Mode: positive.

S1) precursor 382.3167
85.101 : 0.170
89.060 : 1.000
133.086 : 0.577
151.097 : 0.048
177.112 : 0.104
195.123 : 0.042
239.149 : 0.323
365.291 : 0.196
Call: Ion C19H44NO6+, likely [M+NH4]+ of C19H40O6; structure open. Likely class: Organooxygen compounds. (p = 1.00). Observed at 10.0 min.
Assigned peaks: m/z 85.101 C6H13+; m/z 89.060 C4H9O2+; m/z 151.097 C6H15O4+; m/z 177.112 C8H17O4+; m/z 195.123 C8H19O5+; m/z 239.149 C10H23O6+; m/z 365.291 C19H41O6+ (loss of NH3)
Chance of each structure for C19H40O6 [M+NH4]+: 3,6,9,12,15-Pentaoxatetracosan-1-ol, CCCCCCCCCOCCOCCOCCOCCOCCO, p=30%; CC(C)CCCCCCOCCOCCOCCOCCOCCO, p=5%; CCCCCC(C)CCOCCOCCOCCOCCOCCO, p=3%; other, p=62%

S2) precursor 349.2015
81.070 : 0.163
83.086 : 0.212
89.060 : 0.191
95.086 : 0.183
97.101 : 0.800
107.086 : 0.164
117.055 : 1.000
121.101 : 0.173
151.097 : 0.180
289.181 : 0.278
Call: Ion formula C20H29O5+; adduct and structure open. (p = 1.00). Observed at 9.7 min.
Assigned peaks: m/z 81.070 C6H9+; m/z 83.086 C6H11+; m/z 95.086 C7H11+; m/z 97.101 C7H13+; m/z 107.086 C8H11+; m/z 117.055 C5H9O3+; m/z 121.101 C9H13+; m/z 151.097 C6H15O4+; m/z 289.181 C18H25O3+ (loss of C2H4O2)

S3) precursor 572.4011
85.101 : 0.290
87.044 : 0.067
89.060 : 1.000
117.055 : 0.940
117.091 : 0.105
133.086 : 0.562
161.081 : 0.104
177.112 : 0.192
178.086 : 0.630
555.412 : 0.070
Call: Ion formula C27H58NO11+; adduct and structure open. (p = 0.94). Observed at 10.1 min.
Assigned peaks: m/z 85.101 C6H13+; m/z 87.044 C4H7O2+; m/z 89.060 C4H9O2+; m/z 117.055 C5H9O3+; m/z 117.091 C6H13O2+; m/z 161.081 C7H13O4+; m/z 177.112 C8H17O4+; m/z 178.086 C10H12NO2+

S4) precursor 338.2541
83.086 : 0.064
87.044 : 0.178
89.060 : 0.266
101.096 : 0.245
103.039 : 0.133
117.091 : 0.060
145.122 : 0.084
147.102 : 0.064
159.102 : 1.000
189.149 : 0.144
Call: Ion C16H36NO6+, likely [M+NH4]+ of C16H32O6; structure open. (p = 0.98). Observed at 9.8 min.
Assigned peaks: m/z 83.086 C6H11+; m/z 87.044 C4H7O2+; m/z 89.060 C4H9O2+; m/z 101.096 C6H13O+; m/z 103.039 C4H7O3+; m/z 117.091 C6H13O2+; m/z 145.122 C8H17O2+; m/z 147.102 C7H15O3+; m/z 159.102 C8H15O3+; m/z 189.149 C10H21O3+
Chance of each structure for C16H32O6 [M+NH4]+: CCCCOCCOCCOCCOCC(=O)OCCCC (in silico), p=7%; C=COCCOCCOCCOCCOCCOCCCC, p=4%; other, p=89%

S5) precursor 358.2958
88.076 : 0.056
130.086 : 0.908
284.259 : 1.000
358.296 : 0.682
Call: Ion formula C20H40NO4+; adduct and structure open. (p = 1.00). Observed at 10.1 min.
Assigned peaks: m/z 88.076 C4H10NO+; m/z 130.086 C6H12NO2+; m/z 284.259 C17H34NO2+ (loss of C3H6O2); m/z 358.296 precursor

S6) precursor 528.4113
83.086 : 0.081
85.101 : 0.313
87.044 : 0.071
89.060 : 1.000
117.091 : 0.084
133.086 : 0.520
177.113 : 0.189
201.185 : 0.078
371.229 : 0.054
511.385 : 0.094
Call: Ion C26H58NO9+, likely [M+NH4]+ of C26H54O9; structure open. (p = 0.98). Observed at 10.1 min.
Assigned peaks: m/z 83.086 C6H11+; m/z 85.101 C6H13+; m/z 87.044 C4H7O2+; m/z 89.060 C4H9O2+; m/z 117.091 C6H13O2+; m/z 177.113 C8H17O4+; m/z 201.185 C12H25O2+; m/z 371.229 C16H35O9+; m/z 511.385 C26H55O9+ (loss of NH3)
Chance of each structure for C26H54O9 [M+NH4]+: CCCCCCCCCCOCCOCCOCCOCCOCCOCCOCCOCCO, p=46%; CC(C)CCCCCCCOCCOCCOCCOCCOCCOCCOCCOCCO, p=5%; other, p=49%

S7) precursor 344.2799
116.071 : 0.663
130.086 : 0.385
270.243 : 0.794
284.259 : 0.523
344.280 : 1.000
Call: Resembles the [M+H]+ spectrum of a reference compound (CCCCCCCCCCCCCNC(CC(=O)O)C(=O)O, m/z 316.2482); the precursor differs by +C2H4. Ion C19H38NO4+, neutral C19H37NO4. Reads as C2H4 more (chain two carbons longer, or two methyls). The link is tentative. Observed at 9.8 min.
Assigned peaks: m/z 116.071 C5H10NO2+; m/z 130.086 C6H12NO2+; m/z 270.243 C16H32NO2+ (loss of C3H6O2); m/z 284.259 C17H34NO2+ (loss of C2H4O2); m/z 344.280 precursor

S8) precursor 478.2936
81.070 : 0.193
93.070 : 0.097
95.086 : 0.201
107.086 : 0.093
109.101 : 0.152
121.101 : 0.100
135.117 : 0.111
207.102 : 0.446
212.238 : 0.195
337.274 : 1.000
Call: lysophosphatidylethanolamine; LPE 18:2; C23H44NO7P; [M+H]+. Observed at 10.0 min.
Assigned peaks: m/z 81.070 C6H9+; m/z 93.070 C7H9+; m/z 95.086 C7H11+; m/z 107.086 C8H11+; m/z 109.101 C8H13+; m/z 121.101 C9H13+; m/z 135.117 C10H15+; m/z 207.102 C12H15O3+; m/z 212.238 C14H30N+; m/z 337.274 C21H37O3+

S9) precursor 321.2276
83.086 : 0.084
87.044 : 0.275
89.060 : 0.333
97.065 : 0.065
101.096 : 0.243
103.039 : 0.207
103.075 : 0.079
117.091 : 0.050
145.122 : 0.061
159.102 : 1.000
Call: Ion C16H33O6+, likely [M+H]+ of C16H32O6; structure open. (p = 0.99). Observed at 9.8 min.
Assigned peaks: m/z 83.086 C6H11+; m/z 87.044 C4H7O2+; m/z 89.060 C4H9O2+; m/z 97.065 C6H9O+; m/z 101.096 C6H13O+; m/z 103.039 C4H7O3+; m/z 103.075 C5H11O2+; m/z 117.091 C6H13O2+; m/z 145.122 C8H17O2+; m/z 159.102 C8H15O3+

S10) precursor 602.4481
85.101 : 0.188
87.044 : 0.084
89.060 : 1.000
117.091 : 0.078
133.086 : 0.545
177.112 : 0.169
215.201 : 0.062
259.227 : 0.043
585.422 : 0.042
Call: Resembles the [M+NH4]+ spectrum of Polidocanol (CCCCCCCCCCCCOCCOCCOCCOCCOCCOCCOCCOCCOCCO, m/z 600.4681); the precursor differs by +O -CH2. So [M+NH4]+ of C29H60O11. Treat the relationship as a lead only. Observed at 10.0 min.
Assigned peaks: m/z 85.101 C6H13+; m/z 87.044 C4H7O2+; m/z 89.060 C4H9O2+; m/z 117.091 C6H13O2+; m/z 177.112 C8H17O4+; m/z 215.201 C13H27O2+; m/z 259.227 C15H31O3+; m/z 585.422 C29H61O11+ (loss of NH3)

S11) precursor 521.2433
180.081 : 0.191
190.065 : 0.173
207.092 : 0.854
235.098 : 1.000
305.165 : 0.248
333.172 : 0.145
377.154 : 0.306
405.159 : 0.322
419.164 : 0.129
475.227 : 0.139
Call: Ion C28H34ClN6O2+, likely [M+H]+ of C28H33ClN6O2; structure open. (p = 0.97). Observed at 9.9 min.
Assigned peaks: m/z 180.081 C13H10N+; m/z 190.065 C14H8N+; m/z 207.092 C14H11N2+; m/z 235.098 C14H11N4+; m/z 305.165 C20H21N2O+; m/z 333.172 C20H21N4O+; m/z 377.154 C22H22ClN4+; m/z 405.159 C22H22ClN6+; m/z 419.164 C24H24ClN4O+

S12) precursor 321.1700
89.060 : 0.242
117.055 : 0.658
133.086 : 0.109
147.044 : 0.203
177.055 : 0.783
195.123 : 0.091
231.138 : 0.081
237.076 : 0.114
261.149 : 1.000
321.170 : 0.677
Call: Ion formula C18H25O5+; adduct and structure open. (p = 0.99). Observed at 10.0 min.
Assigned peaks: m/z 117.055 C5H9O3+; m/z 147.044 C9H7O2+; m/z 177.055 C10H9O3+; m/z 195.123 C8H19O5+; m/z 231.138 C15H19O2+ (loss of C3H6O3); m/z 237.076 C12H13O5+ (loss of C6H12); m/z 261.149 C16H21O3+ (loss of C2H4O2); m/z 321.170 precursor

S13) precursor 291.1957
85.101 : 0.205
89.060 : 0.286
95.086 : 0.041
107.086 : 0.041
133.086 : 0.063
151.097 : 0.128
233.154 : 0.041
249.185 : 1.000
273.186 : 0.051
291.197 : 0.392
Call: Ion formula C18H27O3+; adduct and structure open. (p = 1.00). Observed at 10.1 min.
Assigned peaks: m/z 85.101 C6H13+; m/z 95.086 C7H11+; m/z 107.086 C8H11+; m/z 233.154 C15H21O2+ (loss of C3H6O); m/z 249.185 C16H25O2+ (loss of C2H2O); m/z 273.186 C18H25O2+ (loss of H2O); m/z 291.197 precursor

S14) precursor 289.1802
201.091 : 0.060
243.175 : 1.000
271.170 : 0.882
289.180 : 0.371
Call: Ion formula C18H25O3+; adduct and structure open. (p = 1.00). Observed at 9.9 min.
Assigned peaks: m/z 201.091 C13H13O2+ (loss of C5H12O); m/z 243.175 C17H23O+ (loss of CH2O2); m/z 271.170 C18H23O2+ (loss of H2O); m/z 289.180 precursor

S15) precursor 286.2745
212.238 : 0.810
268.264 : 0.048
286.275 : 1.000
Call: Ion formula C17H36NO2+; adduct and structure open. (p = 0.98). Observed at 10.0 min.
Assigned peaks: m/z 212.238 C14H30N+ (loss of C3H6O2); m/z 268.264 C17H34NO+ (loss of H2O); m/z 286.275 precursor

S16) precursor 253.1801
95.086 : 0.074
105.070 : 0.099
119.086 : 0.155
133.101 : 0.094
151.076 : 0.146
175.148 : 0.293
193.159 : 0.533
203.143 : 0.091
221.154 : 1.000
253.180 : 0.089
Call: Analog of 3,4-Dimethyl-5-pentyl-2-furanpropanoic acid (CCCCCc1oc(CCC(=O)O)c(C)c1C); mass difference +14.0157, +CH2. Ion C15H25O3+, neutral C15H24O3. Likely change: one more CH2 (methylated form or homolog). The formula is firmer than the structure. Observed at 9.9 min.
Assigned peaks: m/z 95.086 C7H11+; m/z 105.070 C8H9+; m/z 119.086 C9H11+; m/z 151.076 C9H11O2+; m/z 175.148 C13H19+ (loss of C2H6O3); m/z 193.159 C13H21O+ (loss of C2H4O2); m/z 203.143 C14H19O+ (loss of CH6O2); m/z 221.154 C14H21O2+ (loss of CH4O); m/z 253.180 precursor

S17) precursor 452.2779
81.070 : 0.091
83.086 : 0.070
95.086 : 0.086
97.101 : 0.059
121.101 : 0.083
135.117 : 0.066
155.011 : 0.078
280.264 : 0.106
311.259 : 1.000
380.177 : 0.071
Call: [M+H]+ of LPE 16:1, C21H42NO7P (rule-based lipid annotation). Observed at 9.9 min.
Assigned peaks: m/z 81.070 C6H9+; m/z 83.086 C6H11+; m/z 95.086 C7H11+; m/z 97.101 C7H13+; m/z 121.101 C9H13+; m/z 135.117 C10H15+; m/z 155.011 C3H8O5P+; m/z 280.264 C18H34NO+; m/z 311.259 C19H35O3+

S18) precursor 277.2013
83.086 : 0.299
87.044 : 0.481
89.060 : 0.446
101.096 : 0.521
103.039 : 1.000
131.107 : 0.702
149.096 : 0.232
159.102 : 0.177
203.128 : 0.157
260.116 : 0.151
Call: Ion C14H29O5+, likely [M+H]+ of C14H28O5; structure open. (p = 0.96). Observed at 9.9 min.
Assigned peaks: m/z 83.086 C6H11+; m/z 87.044 C4H7O2+; m/z 89.060 C4H9O2+; m/z 101.096 C6H13O+; m/z 103.039 C4H7O3+; m/z 131.107 C7H15O2+; m/z 149.096 C10H13O+; m/z 159.102 C8H15O3+; m/z 203.128 C10H19O4+ (loss of C4H10O)
Chance of each structure for C14H28O5 [M+H]+: 2-butoxyethyl 2-(2-butoxyethoxy)acetate, CCCCOCCOCC(=O)OCCOCCCC, p=25%; other, p=75%

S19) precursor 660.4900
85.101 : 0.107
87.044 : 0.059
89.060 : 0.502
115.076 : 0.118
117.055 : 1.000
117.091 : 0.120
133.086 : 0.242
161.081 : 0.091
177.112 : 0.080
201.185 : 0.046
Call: Ion C32H70NO12+, likely [M+NH4]+ of C32H66O12; structure open. Likely class: Organooxygen compounds. (p = 0.96). Observed at 10.1 min.
Assigned peaks: m/z 85.101 C6H13+; m/z 87.044 C4H7O2+; m/z 89.060 C4H9O2+; m/z 115.076 C6H11O2+; m/z 117.055 C5H9O3+; m/z 117.091 C6H13O2+; m/z 161.081 C7H13O4+; m/z 177.112 C8H17O4+; m/z 201.185 C12H25O2+
Chance of each structure for C32H66O12 [M+NH4]+: CCCCCCCCCCOCCOCCOCCOCCOCCOCCOCCOCCOCCOCCOCCO, p=30%; other, p=70%

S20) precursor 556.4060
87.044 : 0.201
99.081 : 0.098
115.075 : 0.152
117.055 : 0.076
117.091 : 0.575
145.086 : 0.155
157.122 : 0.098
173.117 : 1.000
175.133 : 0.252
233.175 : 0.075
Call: Ion C27H58NO10+, likely [M+NH4]+ of C27H54O10; structure open. (p = 0.95). Observed at 10.1 min.
Assigned peaks: m/z 87.044 C4H7O2+; m/z 99.081 C6H11O+; m/z 115.075 C6H11O2+; m/z 117.055 C5H9O3+; m/z 117.091 C6H13O2+; m/z 145.086 C7H13O3+; m/z 157.122 C9H17O2+; m/z 173.117 C9H17O3+; m/z 175.133 C9H19O3+; m/z 233.175 C12H25O4+

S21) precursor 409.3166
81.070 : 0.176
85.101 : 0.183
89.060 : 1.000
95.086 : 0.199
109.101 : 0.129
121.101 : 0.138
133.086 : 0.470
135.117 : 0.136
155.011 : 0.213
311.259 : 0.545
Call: Ion C21H45O7+, likely [M+H]+ of C21H44O7; structure open. Likely class: Organooxygen compounds. (p = 0.95). Observed at 10.0 min.
Assigned peaks: m/z 81.070 C6H9+; m/z 85.101 C6H13+; m/z 89.060 C4H9O2+; m/z 95.086 C7H11+; m/z 109.101 C8H13+; m/z 121.101 C9H13+; m/z 135.117 C10H15+; m/z 311.259 C19H35O3+ (loss of C2H10O4)
Chance of each structure for C21H44O7 [M+H]+: CCCCCCCCCOCCOCCOCCOCCOCCOCCO, p=37%; other, p=63%

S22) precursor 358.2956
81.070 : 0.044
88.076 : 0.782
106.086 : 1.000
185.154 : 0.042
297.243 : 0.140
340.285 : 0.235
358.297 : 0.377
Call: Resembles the [M+H]+ spectrum of Lauryl diethanolamide (CCCCCCCCCCCC(=O)N(CCO)CCO, m/z 288.2533); the precursor differs by +C4H6O. That gives C20H39NO4 ([M+H]+). Treat the relationship as a lead only. Observed at 9.7 min.
Assigned peaks: m/z 81.070 C6H9+; m/z 88.076 C4H10NO+; m/z 106.086 C4H12NO2+; m/z 297.243 C18H33O3+ (loss of C2H7NO); m/z 340.285 C20H38NO3+ (loss of H2O); m/z 358.297 precursor

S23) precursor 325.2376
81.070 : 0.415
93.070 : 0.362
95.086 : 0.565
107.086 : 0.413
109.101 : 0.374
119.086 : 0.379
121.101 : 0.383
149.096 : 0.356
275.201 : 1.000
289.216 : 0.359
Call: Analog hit: FA 18:2;O3 | [M+H-H2O]+ | delta +14.0157 | +CH2. That gives C19H33O4+. Likely change: one more CH2 (methylated form or homolog). Treat the relationship as a lead only. Observed at 9.8 min.
Assigned peaks: m/z 81.070 C6H9+; m/z 93.070 C7H9+; m/z 95.086 C7H11+; m/z 107.086 C8H11+; m/z 109.101 C8H13+; m/z 119.086 C9H11+; m/z 121.101 C9H13+; m/z 149.096 C10H13O+; m/z 275.201 C18H27O2+ (loss of CH6O2); m/z 289.216 C19H29O2+ (loss of 2 H2O)

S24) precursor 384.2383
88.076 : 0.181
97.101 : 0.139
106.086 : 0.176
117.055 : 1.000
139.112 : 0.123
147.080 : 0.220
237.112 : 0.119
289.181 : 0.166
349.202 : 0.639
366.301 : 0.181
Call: Ion C20H34NO6+, likely [M+NH4]+ of C20H30O6; structure open. (p = 0.96). Observed at 9.8 min.
Assigned peaks: m/z 97.101 C7H13+; m/z 117.055 C5H9O3+; m/z 139.112 C9H15O+; m/z 147.080 C10H11O+; m/z 237.112 C13H17O4+; m/z 289.181 C18H25O3+ (loss of C2H9NO3); m/z 349.202 C20H29O5+ (loss of H2O + NH3)

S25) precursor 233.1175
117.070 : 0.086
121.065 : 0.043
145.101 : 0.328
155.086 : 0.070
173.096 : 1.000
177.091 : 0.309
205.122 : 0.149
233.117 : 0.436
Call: Level 3: related to the [M+H-H2O]+ ion of Ibuprofen carboxy acid, CC(Cc1ccc(C(C)C(=O)O)cc1)C(=O)O, with +CH2 (+14.0157 Da). Ion formula C14H17O3+. Reads as one more CH2 (methylated form or homolog). Observed at 9.7 min.
Assigned peaks: m/z 117.070 C9H9+; m/z 121.065 C8H9O+; m/z 145.101 C11H13+ (loss of C3H4O3); m/z 155.086 C12H11+ (loss of C2H6O3); m/z 173.096 C12H13O+ (loss of C2H4O2); m/z 177.091 C11H13O2+ (loss of C3H4O); m/z 205.122 C13H17O2+ (loss of CO); m/z 233.117 precursor

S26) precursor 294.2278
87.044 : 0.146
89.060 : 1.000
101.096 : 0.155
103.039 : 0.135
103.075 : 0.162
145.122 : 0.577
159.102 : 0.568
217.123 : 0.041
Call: Ion C14H32NO5+, likely [M+NH4]+ of C14H28O5; structure open. (p = 0.98). Observed at 9.8 min.
Assigned peaks: m/z 87.044 C4H7O2+; m/z 89.060 C4H9O2+; m/z 101.096 C6H13O+; m/z 103.039 C4H7O3+; m/z 103.075 C5H11O2+; m/z 145.122 C8H17O2+; m/z 159.102 C8H15O3+
Chance of each structure for C14H28O5 [M+NH4]+: butyl 2-[2-(2-butoxyethoxy)ethoxy]acetate, CCCCOCCOCCOCC(=O)OCCCC, p=6%; 1-[2-[2-[2-(2-ethenoxyethoxy)ethoxy]ethoxy]ethoxy]butane, C=COCCOCCOCCOCCOCCCC, p=5%; other, p=89%

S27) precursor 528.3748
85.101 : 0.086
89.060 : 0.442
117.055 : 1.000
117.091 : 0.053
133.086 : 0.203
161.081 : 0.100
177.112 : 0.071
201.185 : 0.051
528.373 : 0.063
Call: Ion C25H54NO10+, likely [M+NH4]+ of C25H50O10; structure open. (p = 0.96). Observed at 10.1 min.
Assigned peaks: m/z 85.101 C6H13+; m/z 89.060 C4H9O2+; m/z 117.055 C5H9O3+; m/z 117.091 C6H13O2+; m/z 161.081 C7H13O4+; m/z 177.112 C8H17O4+; m/z 201.185 C12H25O2+; m/z 528.373 precursor
Chance of each structure for C25H50O10 [M+NH4]+: CCCCCCCCOCCOCCOCCOCCOCCOCCOCCOCC(=O)OC, p=8%; CCCCCCCCOCCOCCOCCOCCOCCOCCOCCOCCC(=O)O, p=6%; CCCCCCCCCCOCCOCCOCCOCCOCCOCCOCCOC(=O)O (in silico), p=3%; other, p=83%

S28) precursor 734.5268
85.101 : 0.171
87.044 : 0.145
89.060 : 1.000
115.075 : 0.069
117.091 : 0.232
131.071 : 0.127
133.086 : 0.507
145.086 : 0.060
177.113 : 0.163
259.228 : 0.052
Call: Ion C35H76NO14+, likely [M+NH4]+ of C35H72O14; structure open. (p = 0.90). Observed at 10.0 min.
Assigned peaks: m/z 85.101 C6H13+; m/z 87.044 C4H7O2+; m/z 89.060 C4H9O2+; m/z 115.075 C6H11O2+; m/z 117.091 C6H13O2+; m/z 131.071 C6H11O3+; m/z 145.086 C7H13O3+; m/z 177.113 C8H17O4+
Chance of each structure for C35H72O14 [M+NH4]+: CCCCCCCCCOCCOCCOCCOCCOCCOCCOCCOCCOCCOCCOCCOCCOCCO, p=29%; other, p=71%

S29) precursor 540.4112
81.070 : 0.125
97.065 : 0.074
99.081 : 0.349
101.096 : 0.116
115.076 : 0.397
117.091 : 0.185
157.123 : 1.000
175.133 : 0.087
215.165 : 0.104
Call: Ion C27H58NO9+, likely [M+NH4]+ of C27H54O9; structure open. (p = 0.97). Observed at 10.0 min.
Assigned peaks: m/z 81.070 C6H9+; m/z 97.065 C6H9O+; m/z 99.081 C6H11O+; m/z 101.096 C6H13O+; m/z 115.076 C6H11O2+; m/z 117.091 C6H13O2+; m/z 157.123 C9H17O2+; m/z 175.133 C9H19O3+; m/z 215.165 C12H23O3+
Chance of each structure for C27H54O9 [M+NH4]+: C=CCOCC(C)OCC(C)OCC(C)OCC(C)OCC(C)OCC(C)OCC(C)OCC(C)O (in silico), p=20%; other, p=80%

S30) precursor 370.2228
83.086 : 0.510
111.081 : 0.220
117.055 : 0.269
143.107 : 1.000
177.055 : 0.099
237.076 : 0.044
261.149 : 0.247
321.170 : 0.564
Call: Ion formula C19H32NO6+; adduct and structure open. (p = 0.99). Observed at 10.0 min.
Assigned peaks: m/z 83.086 C6H11+; m/z 111.081 C7H11O+; m/z 117.055 C5H9O3+; m/z 143.107 C8H15O2+; m/z 177.055 C10H9O3+; m/z 261.149 C16H21O3+; m/z 321.170 C18H25O5+ (loss of CH7NO)

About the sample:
Source given for the study: environmental samples
Mass spectrometer: Q Exactive
Sample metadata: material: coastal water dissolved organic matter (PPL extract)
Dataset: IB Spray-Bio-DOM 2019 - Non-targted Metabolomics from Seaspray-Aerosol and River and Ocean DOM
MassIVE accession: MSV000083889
